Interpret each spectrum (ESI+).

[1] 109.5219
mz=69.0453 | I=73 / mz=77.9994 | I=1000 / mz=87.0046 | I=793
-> Unassigned. Observed at 16.9 min.

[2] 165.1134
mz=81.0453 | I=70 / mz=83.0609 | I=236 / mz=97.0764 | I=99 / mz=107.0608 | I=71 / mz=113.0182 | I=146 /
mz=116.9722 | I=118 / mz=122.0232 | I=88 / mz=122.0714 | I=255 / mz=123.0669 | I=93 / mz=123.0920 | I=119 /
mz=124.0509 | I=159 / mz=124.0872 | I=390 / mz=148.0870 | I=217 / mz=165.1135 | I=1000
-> Composition C8H13N4+; not identified further. Observed at 16.9 min.
Peaks:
  81.0453 = C4H5N2+ loss of C4H8N2
  83.0609 = C4H7N2+ loss of C4H6N2
  97.0764 = C5H9N2+ loss of C3H4N2
  107.0608 = C6H7N2+ loss of C2H6N2
  122.0714 = C6H8N3+ loss of C2H5N
  123.0669 = C5H7N4+ loss of C3H6
  123.0920 = C7H11N2+ loss of CH2N2
  124.0872 = C6H10N3+ loss of C2H3N
  148.0870 = C8H10N3+ loss of NH3
  165.1135 = precursor

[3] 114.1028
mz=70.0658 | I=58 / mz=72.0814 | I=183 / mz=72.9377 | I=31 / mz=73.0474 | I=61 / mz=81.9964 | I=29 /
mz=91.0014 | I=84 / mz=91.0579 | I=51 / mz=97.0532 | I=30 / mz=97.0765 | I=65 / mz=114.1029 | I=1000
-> Composition C5H12N3+; not identified further. Observed at 16.9 min.
Possible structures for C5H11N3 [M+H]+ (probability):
  pyrrolidine-1-carboximidamide, N=C(N)N1CCCC1 8%
  4,5-dimethyl-4,5-dihydro-1H-imidazol-2-amine, CC1N=C(N)NC1C 3%
  4,5,6,7-tetrahydro-1H-1,3-diazepin-2-amine, NC1=NCCCCN1 3%
  not listed 86%
Peaks:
  70.0658 = C4H8N+ loss of CH4N2
  72.0814 = C4H10N+ loss of CH2N2
  97.0765 = C5H9N2+ loss of NH3
  114.1029 = precursor

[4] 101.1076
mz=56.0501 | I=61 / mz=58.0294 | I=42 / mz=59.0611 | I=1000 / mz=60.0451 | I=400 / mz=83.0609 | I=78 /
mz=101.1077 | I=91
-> Likely formula C5H12N2 ([M+H]+, ion C5H13N2+). Observed at 16.9 min.
Peaks:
  56.0501 = C3H6N+ loss of C2H7N
  59.0611 = C2H7N2+ loss of C3H6
  101.1077 = precursor

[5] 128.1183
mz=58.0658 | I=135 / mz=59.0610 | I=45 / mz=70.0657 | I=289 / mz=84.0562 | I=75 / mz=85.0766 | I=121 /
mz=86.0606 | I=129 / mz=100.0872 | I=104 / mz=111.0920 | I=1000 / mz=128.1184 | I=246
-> Composition C6H14N3+; not identified further. Observed at 17.0 min.
Possible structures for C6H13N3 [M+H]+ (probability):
  (2-methyl-1,4,5,6-tetrahydropyrimidin-6-yl)methanamine, CC1=NCCC(CN)N1 6%
  3-(3-aminopropylamino)propanenitrile, N#CCCNCCCN 6%
  not listed 88%
Peaks:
  58.0658 = C3H8N+ loss of C3H6N2
  59.0610 = C2H7N2+ loss of C4H7N
  70.0657 = C4H8N+ loss of C2H6N2
  84.0562 = C3H6N3+ loss of C3H8
  85.0766 = C4H9N2+ loss of C2H5N
  100.0872 = C4H10N3+ loss of C2H4
  111.0920 = C6H11N2+ loss of NH3
  128.1184 = precursor

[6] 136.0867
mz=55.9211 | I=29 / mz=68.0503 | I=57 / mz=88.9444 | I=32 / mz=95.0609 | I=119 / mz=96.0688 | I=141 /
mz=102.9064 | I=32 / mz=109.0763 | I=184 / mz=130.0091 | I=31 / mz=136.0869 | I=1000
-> Composition C7H10N3+; not identified further. Observed at 17.0 min.
Peaks:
  68.0503 = C4H6N+ loss of C3H4N2
  95.0609 = C5H7N2+ loss of C2H3N
  109.0763 = C6H9N2+ loss of HCN
  136.0869 = precursor

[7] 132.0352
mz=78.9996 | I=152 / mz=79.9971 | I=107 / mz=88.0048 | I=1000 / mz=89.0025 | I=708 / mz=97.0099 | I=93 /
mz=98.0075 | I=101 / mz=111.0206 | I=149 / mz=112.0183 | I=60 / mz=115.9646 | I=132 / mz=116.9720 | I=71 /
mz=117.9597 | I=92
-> No annotation. Observed at 17.0 min.

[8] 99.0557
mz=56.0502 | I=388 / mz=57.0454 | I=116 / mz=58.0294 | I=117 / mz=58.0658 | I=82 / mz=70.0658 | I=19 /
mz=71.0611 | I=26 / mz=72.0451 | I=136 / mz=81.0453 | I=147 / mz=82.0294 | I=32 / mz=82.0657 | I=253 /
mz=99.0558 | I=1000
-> Composition C4H7N2O+; not identified further. Observed at 17.0 min.
Peaks:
  56.0502 = C3H6N+ loss of HNCO
  57.0454 = C2H5N2+ loss of C2H2O
  58.0294 = C2H4NO+ loss of C2H3N
  71.0611 = C3H7N2+ loss of CO
  72.0451 = C3H6NO+ loss of HCN
  81.0453 = C4H5N2+ loss of H2O
  82.0294 = C4H4NO+ loss of NH3
  99.0558 = precursor

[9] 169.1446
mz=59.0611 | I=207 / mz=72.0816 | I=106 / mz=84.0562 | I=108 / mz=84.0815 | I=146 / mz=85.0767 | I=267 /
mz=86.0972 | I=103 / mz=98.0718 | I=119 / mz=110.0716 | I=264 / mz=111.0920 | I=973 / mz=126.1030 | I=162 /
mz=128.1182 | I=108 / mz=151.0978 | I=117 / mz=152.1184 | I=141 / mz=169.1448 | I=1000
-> Composition C8H17N4+; not identified further. Observed at 17.0 min.
Peaks:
  59.0611 = C2H7N2+
  72.0816 = C4H10N+ loss of C4H7N3
  84.0562 = C3H6N3+ loss of C5H11N
  84.0815 = C5H10N+ loss of C3H7N3
  85.0767 = C4H9N2+ loss of C4H8N2
  86.0972 = C5H12N+ loss of C3H5N3
  98.0718 = C4H8N3+ loss of C4H9N
  110.0716 = C5H8N3+ loss of C3H9N
  111.0920 = C6H11N2+ loss of C2H6N2
  126.1030 = C6H12N3+ loss of C2H5N
  128.1182 = C6H14N3+ loss of C2H3N
  152.1184 = C8H14N3+ loss of NH3
  169.1448 = precursor

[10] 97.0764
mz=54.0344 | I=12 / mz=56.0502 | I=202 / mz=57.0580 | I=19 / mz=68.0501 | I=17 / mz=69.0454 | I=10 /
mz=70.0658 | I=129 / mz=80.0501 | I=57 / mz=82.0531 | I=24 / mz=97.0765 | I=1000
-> Composition C5H9N2+; not identified further. Observed at 17.0 min.
Peaks:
  54.0344 = C3H4N+ loss of C2H5N
  56.0502 = C3H6N+ loss of C2H3N
  68.0501 = C4H6N+ loss of CH3N
  69.0454 = C3H5N2+ loss of C2H4
  70.0658 = C4H8N+ loss of HCN
  80.0501 = C5H6N+ loss of NH3
  97.0765 = precursor

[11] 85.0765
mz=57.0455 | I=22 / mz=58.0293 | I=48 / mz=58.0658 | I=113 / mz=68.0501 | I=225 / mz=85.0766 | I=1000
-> Composition C4H9N2+; not identified further. Observed at 17.0 min.
Possible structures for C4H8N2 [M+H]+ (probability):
  4-aminobutanenitrile, N#CCCCN 23%
  3,4-dihydro-2H-pyrrol-5-amine, NC1=NCCC1 4%
  not listed 73%
Peaks:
  57.0455 = C2H5N2+ loss of C2H4
  58.0658 = C3H8N+ loss of HCN
  68.0501 = C4H6N+ loss of NH3
  85.0766 = precursor

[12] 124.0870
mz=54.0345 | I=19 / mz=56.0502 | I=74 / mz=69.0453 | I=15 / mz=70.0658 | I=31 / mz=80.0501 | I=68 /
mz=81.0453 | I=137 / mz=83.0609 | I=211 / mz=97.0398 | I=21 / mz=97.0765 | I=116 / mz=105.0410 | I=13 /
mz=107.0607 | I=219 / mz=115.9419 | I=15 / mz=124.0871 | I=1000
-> Composition C6H10N3+; not identified further. Observed at 17.0 min.
Peaks:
  54.0345 = C3H4N+ loss of C3H6N2
  56.0502 = C3H6N+ loss of C3H4N2
  69.0453 = C3H5N2+ loss of C3H5N
  70.0658 = C4H8N+ loss of C2H2N2
  80.0501 = C5H6N+ loss of CH4N2
  81.0453 = C4H5N2+ loss of C2H5N
  83.0609 = C4H7N2+ loss of C2H3N
  97.0765 = C5H9N2+ loss of HCN
  107.0607 = C6H7N2+ loss of NH3
  124.0871 = precursor

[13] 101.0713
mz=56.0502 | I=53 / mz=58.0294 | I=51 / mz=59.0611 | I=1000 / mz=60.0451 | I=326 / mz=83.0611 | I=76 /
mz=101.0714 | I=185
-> Composition C4H9N2O+; not identified further. Observed at 17.1 min.
Peaks:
  56.0502 = C3H6N+ loss of CH3NO
  58.0294 = C2H4NO+ loss of C2H5N
  59.0611 = C2H7N2+ loss of C2H2O
  60.0451 = C2H6NO+ loss of C2H3N
  83.0611 = C4H7N2+ loss of H2O
  101.0714 = precursor

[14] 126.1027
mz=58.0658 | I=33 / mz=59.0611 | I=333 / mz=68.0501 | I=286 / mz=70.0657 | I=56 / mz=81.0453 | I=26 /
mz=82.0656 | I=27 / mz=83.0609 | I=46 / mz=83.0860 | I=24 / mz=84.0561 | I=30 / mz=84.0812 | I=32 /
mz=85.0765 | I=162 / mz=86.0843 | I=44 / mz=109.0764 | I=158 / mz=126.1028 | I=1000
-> Composition C6H12N3+; not identified further. Observed at 17.1 min.
Peaks:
  58.0658 = C3H8N+ loss of C3H4N2
  59.0611 = C2H7N2+ loss of C4H5N
  68.0501 = C4H6N+ loss of C2H6N2
  70.0657 = C4H8N+ loss of C2H4N2
  81.0453 = C4H5N2+ loss of C2H7N
  82.0656 = C5H8N+ loss of CH4N2
  83.0609 = C4H7N2+ loss of C2H5N
  84.0561 = C3H6N3+ loss of C3H6
  84.0812 = C5H10N+ loss of CH2N2
  85.0765 = C4H9N2+ loss of C2H3N
  109.0764 = C6H9N2+ loss of NH3
  126.1028 = precursor

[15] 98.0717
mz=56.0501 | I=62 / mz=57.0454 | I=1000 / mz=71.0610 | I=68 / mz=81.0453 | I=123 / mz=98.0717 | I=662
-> Composition C4H8N3+; not identified further. Observed at 17.1 min.
Peaks:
  56.0501 = C3H6N+ loss of CH2N2
  57.0454 = C2H5N2+ loss of C2H3N
  71.0610 = C3H7N2+ loss of HCN
  81.0453 = C4H5N2+ loss of NH3
  98.0717 = precursor

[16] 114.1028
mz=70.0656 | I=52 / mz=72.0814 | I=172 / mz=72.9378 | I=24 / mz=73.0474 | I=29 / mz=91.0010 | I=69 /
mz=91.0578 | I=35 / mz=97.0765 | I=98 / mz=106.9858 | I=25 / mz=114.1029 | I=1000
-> Composition C5H12N3+; not identified further. Observed at 17.1 min.
Possible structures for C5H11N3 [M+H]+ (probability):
  pyrrolidine-1-carboximidamide, N=C(N)N1CCCC1 8%
  4,5-dimethyl-4,5-dihydro-1H-imidazol-2-amine, CC1N=C(N)NC1C 3%
  4,5,6,7-tetrahydro-1H-1,3-diazepin-2-amine, NC1=NCCCCN1 3%
  not listed 86%
Peaks:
  70.0656 = C4H8N+ loss of CH4N2
  72.0814 = C4H10N+ loss of CH2N2
  97.0765 = C5H9N2+ loss of NH3
  114.1029 = precursor

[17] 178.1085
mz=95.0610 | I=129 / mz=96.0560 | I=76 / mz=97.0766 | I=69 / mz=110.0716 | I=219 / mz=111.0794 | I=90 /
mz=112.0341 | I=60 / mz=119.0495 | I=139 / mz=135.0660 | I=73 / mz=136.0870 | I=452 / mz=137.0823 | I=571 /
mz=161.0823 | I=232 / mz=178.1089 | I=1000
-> Composition C8H12N5+; not identified further. Observed at 17.1 min.
Peaks:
  95.0610 = C5H7N2+ loss of C3H5N3
  96.0560 = C4H6N3+ loss of C4H6N2
  97.0766 = C5H9N2+ loss of C3H3N3
  110.0716 = C5H8N3+ loss of C3H4N2
  135.0660 = C6H7N4+ loss of C2H5N
  136.0870 = C7H10N3+ loss of CH2N2
  137.0823 = C6H9N4+ loss of C2H3N
  161.0823 = C8H9N4+ loss of NH3
  178.1089 = precursor

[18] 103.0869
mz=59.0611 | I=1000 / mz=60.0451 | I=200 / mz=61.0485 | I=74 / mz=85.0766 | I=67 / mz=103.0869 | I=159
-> Likely formula C4H10N2O ([M+H]+, ion C4H11N2O+). Observed at 17.1 min.
Possible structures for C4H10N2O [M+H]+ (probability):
  2,5-dimethyl-1,3,4-oxadiazolidine, CC1NNC(C)O1 9%
  3,5-dimethyl-1,2,4-oxadiazolidine, CC1NOC(C)N1 3%
  not listed 88%
Peaks:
  59.0611 = C2H7N2+ loss of C2H4O
  60.0451 = C2H6NO+ loss of C2H5N
  85.0766 = C4H9N2+ loss of H2O
  103.0869 = precursor

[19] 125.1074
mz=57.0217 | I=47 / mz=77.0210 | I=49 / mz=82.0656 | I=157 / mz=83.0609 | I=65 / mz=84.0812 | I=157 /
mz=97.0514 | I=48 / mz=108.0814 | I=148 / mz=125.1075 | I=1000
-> Composition C7H13N2+; not identified further. Observed at 17.1 min.
Peaks:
  82.0656 = C5H8N+ loss of C2H5N
  83.0609 = C4H7N2+ loss of C3H6
  84.0812 = C5H10N+ loss of C2H3N
  108.0814 = C7H10N+ loss of NH3
  125.1075 = precursor

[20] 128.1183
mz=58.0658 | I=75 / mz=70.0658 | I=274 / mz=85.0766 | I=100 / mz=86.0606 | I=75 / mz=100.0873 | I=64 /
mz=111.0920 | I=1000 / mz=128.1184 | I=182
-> Composition C6H14N3+; not identified further. Observed at 17.1 min.
Possible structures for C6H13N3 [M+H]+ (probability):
  (2-methyl-1,4,5,6-tetrahydropyrimidin-6-yl)methanamine, CC1=NCCC(CN)N1 6%
  3-(3-aminopropylamino)propanenitrile, N#CCCNCCCN 6%
  not listed 88%
Peaks:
  58.0658 = C3H8N+ loss of C3H6N2
  70.0658 = C4H8N+ loss of C2H6N2
  85.0766 = C4H9N2+ loss of C2H5N
  100.0873 = C4H10N3+ loss of C2H4
  111.0920 = C6H11N2+ loss of NH3
  128.1184 = precursor

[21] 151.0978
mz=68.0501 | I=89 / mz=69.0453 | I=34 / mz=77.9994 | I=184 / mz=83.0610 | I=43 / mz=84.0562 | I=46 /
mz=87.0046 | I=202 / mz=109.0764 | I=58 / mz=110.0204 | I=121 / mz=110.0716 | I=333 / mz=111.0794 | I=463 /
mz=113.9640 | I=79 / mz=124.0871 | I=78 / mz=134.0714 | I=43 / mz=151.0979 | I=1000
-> Composition C7H11N4+; not identified further. Observed at 17.1 min.
Peaks:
  68.0501 = C4H6N+ loss of C3H5N3
  69.0453 = C3H5N2+ loss of C4H6N2
  83.0610 = C4H7N2+ loss of C3H4N2
  84.0562 = C3H6N3+ loss of C4H5N
  109.0764 = C6H9N2+ loss of CH2N2
  110.0716 = C5H8N3+ loss of C2H3N
  124.0871 = C6H10N3+ loss of HCN
  134.0714 = C7H8N3+ loss of NH3
  151.0979 = precursor

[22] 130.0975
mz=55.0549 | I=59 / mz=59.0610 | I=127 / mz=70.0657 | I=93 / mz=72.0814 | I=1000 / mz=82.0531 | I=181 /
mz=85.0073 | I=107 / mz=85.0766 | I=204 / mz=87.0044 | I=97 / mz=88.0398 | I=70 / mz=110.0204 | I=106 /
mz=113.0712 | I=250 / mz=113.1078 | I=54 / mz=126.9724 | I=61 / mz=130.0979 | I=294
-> Composition C5H12N3O+; not identified further. Observed at 17.1 min.
Peaks:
  55.0549 = C4H7+ loss of CH5N3O
  59.0610 = C2H7N2+ loss of C3H5NO
  70.0657 = C4H8N+ loss of CH4N2O
  72.0814 = C4H10N+ loss of CH2N2O
  85.0766 = C4H9N2+ loss of CH3NO
  113.0712 = C5H9N2O+ loss of NH3
  130.0979 = precursor

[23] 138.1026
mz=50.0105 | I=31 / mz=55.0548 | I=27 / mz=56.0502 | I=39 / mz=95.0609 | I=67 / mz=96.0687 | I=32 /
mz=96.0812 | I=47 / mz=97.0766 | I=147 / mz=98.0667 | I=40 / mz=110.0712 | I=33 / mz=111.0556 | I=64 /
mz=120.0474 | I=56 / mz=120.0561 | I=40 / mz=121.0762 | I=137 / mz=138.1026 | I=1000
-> Composition C7H12N3+; not identified further. Observed at 17.1 min.
Peaks:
  55.0548 = C4H7+ loss of C3H5N3
  56.0502 = C3H6N+ loss of C4H6N2
  95.0609 = C5H7N2+ loss of C2H5N
  96.0812 = C6H10N+ loss of CH2N2
  97.0766 = C5H9N2+ loss of C2H3N
  110.0712 = C5H8N3+ loss of C2H4
  121.0762 = C7H9N2+ loss of NH3
  138.1026 = precursor

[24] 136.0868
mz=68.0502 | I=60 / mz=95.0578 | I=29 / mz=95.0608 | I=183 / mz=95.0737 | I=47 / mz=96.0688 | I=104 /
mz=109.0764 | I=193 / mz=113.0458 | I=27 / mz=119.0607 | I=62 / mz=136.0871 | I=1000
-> Composition C7H10N3+; not identified further. Observed at 17.2 min.
Peaks:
  68.0502 = C4H6N+ loss of C3H4N2
  95.0608 = C5H7N2+ loss of C2H3N
  109.0764 = C6H9N2+ loss of HCN
  119.0607 = C7H7N2+ loss of NH3
  136.0871 = precursor

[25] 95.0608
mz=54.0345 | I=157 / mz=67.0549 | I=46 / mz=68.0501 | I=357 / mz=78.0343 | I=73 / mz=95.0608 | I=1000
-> Composition C5H7N2+; not identified further. Class: Organonitrogen compounds. Observed at 17.2 min.
Peaks:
  54.0345 = C3H4N+ loss of C2H3N
  68.0501 = C4H6N+ loss of HCN
  78.0343 = C5H4N+ loss of NH3
  95.0608 = precursor

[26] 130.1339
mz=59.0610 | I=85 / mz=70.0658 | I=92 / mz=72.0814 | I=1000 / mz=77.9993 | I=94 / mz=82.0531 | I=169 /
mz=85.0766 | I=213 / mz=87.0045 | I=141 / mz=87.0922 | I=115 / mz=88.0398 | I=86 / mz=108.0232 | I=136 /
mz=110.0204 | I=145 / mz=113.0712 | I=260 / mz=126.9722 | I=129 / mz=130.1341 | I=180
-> Likely formula C6H15N3 ([M+H]+, ion C6H16N3+). Class: Organonitrogen compounds. Observed at 17.2 min.
Possible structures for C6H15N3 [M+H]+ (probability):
  N'-(4-aminobutyl)ethanimidamide, CC(N)=NCCCCN (in silico) 8%
  N=CCNCCCCN (in silico) 4%
  not listed 88%
Peaks:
  59.0610 = C2H7N2+ loss of C4H9N
  70.0658 = C4H8N+ loss of C2H8N2
  72.0814 = C4H10N+ loss of C2H6N2
  85.0766 = C4H9N2+ loss of C2H7N
  87.0922 = C4H11N2+ loss of C2H5N
  130.1341 = precursor

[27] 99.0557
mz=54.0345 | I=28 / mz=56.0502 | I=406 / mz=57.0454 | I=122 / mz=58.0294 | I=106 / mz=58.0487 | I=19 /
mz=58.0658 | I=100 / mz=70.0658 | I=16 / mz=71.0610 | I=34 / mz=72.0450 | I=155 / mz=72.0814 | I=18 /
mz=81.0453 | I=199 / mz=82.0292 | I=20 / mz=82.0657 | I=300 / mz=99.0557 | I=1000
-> Likely formula C4H6N2O ([M+H]+, ion C4H7N2O+). Observed at 17.2 min.
Peaks:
  54.0345 = C3H4N+ loss of CH3NO
  56.0502 = C3H6N+ loss of HNCO
  57.0454 = C2H5N2+ loss of C2H2O
  58.0294 = C2H4NO+ loss of C2H3N
  71.0610 = C3H7N2+ loss of CO
  72.0450 = C3H6NO+ loss of HCN
  81.0453 = C4H5N2+ loss of H2O
  82.0292 = C4H4NO+ loss of NH3
  99.0557 = precursor

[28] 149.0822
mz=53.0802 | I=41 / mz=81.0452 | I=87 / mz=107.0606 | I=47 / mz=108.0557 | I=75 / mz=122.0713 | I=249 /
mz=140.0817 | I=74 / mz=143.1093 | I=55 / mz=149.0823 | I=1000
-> Composition C7H9N4+; not identified further. Observed at 17.2 min.
Peaks:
  81.0452 = C4H5N2+ loss of C3H4N2
  107.0606 = C6H7N2+ loss of CH2N2
  108.0557 = C5H6N3+ loss of C2H3N
  122.0713 = C6H8N3+ loss of HCN
  149.0823 = precursor

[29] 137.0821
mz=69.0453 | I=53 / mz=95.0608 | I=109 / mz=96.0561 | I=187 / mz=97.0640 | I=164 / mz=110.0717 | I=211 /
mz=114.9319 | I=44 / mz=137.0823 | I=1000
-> Composition C6H9N4+; not identified further. Observed at 17.2 min.
Peaks:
  69.0453 = C3H5N2+ loss of C3H4N2
  95.0608 = C5H7N2+ loss of CH2N2
  96.0561 = C4H6N3+ loss of C2H3N
  110.0717 = C5H8N3+ loss of HCN
  137.0823 = precursor

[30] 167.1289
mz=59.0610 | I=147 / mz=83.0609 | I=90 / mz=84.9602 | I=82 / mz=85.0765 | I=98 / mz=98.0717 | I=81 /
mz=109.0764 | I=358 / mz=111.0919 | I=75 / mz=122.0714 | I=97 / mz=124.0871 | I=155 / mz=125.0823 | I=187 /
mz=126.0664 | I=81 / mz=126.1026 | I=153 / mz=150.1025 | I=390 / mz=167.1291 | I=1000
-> Composition C8H15N4+; not identified further. Observed at 17.2 min.
Peaks:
  59.0610 = C2H7N2+
  83.0609 = C4H7N2+ loss of C4H8N2
  85.0765 = C4H9N2+ loss of C4H6N2
  98.0717 = C4H8N3+ loss of C4H7N
  109.0764 = C6H9N2+ loss of C2H6N2
  111.0919 = C6H11N2+ loss of C2H4N2
  122.0714 = C6H8N3+ loss of C2H7N
  124.0871 = C6H10N3+ loss of C2H5N
  125.0823 = C5H9N4+ loss of C3H6
  126.1026 = C6H12N3+ loss of C2H3N
  150.1025 = C8H12N3+ loss of NH3
  167.1291 = precursor

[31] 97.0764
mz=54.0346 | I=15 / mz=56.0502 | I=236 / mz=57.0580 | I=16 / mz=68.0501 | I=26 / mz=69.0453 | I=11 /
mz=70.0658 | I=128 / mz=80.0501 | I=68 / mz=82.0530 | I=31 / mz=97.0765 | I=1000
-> Composition C5H9N2+; not identified further. Observed at 17.2 min.
Peaks:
  54.0346 = C3H4N+ loss of C2H5N
  56.0502 = C3H6N+ loss of C2H3N
  68.0501 = C4H6N+ loss of CH3N
  69.0453 = C3H5N2+ loss of C2H4
  70.0658 = C4H8N+ loss of HCN
  80.0501 = C5H6N+ loss of NH3
  97.0765 = precursor

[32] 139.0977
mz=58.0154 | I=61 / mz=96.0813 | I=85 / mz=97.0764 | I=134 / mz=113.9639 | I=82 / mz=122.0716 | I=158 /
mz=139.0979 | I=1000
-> Likely formula C6H10N4 ([M+H]+, ion C6H11N4+). Observed at 17.2 min.
Possible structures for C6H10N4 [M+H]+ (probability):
  3,5-dimethylpyrazole-1-carboximidamide, Cc1cc(C)n(C(=N)N)n1 40%
  Cc1ncc(CN)c(N)n1 18%
  5-methyl-6-methylidene-1H-pyrimidine-2,4-diamine, C=C1NC(N)=NC(N)=C1C 5%
  not listed 37%
Peaks:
  97.0764 = C5H9N2+ loss of CH2N2
  122.0716 = C6H8N3+ loss of NH3
  139.0979 = precursor

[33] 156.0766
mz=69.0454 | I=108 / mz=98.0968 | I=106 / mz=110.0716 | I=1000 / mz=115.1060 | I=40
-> Likely formula C6H9N3O2 ([M+H]+, ion C6H10N3O2+). Observed at 17.2 min.
Possible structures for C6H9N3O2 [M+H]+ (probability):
  histidine, NC(Cc1c[nH]cn1)C(=O)O 29%
  2-(1H-imidazol-5-ylamino)propanoic acid, CC(Nc1cnc[nH]1)C(=O)O 8%
  not listed 63%
Peaks:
  69.0454 = C3H5N2+ loss of C3H5NO2
  110.0716 = C5H8N3+ loss of CH2O2

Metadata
Organism: Gossypium
MS platform: Q Exactive
Preparation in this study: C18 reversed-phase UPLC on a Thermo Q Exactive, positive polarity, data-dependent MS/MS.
Method: C18 reversed phase UPLC, positive mode, Q Exactive
Material: cotton leaves
Title: Massive Cotton pos gutcontent faeces
Repository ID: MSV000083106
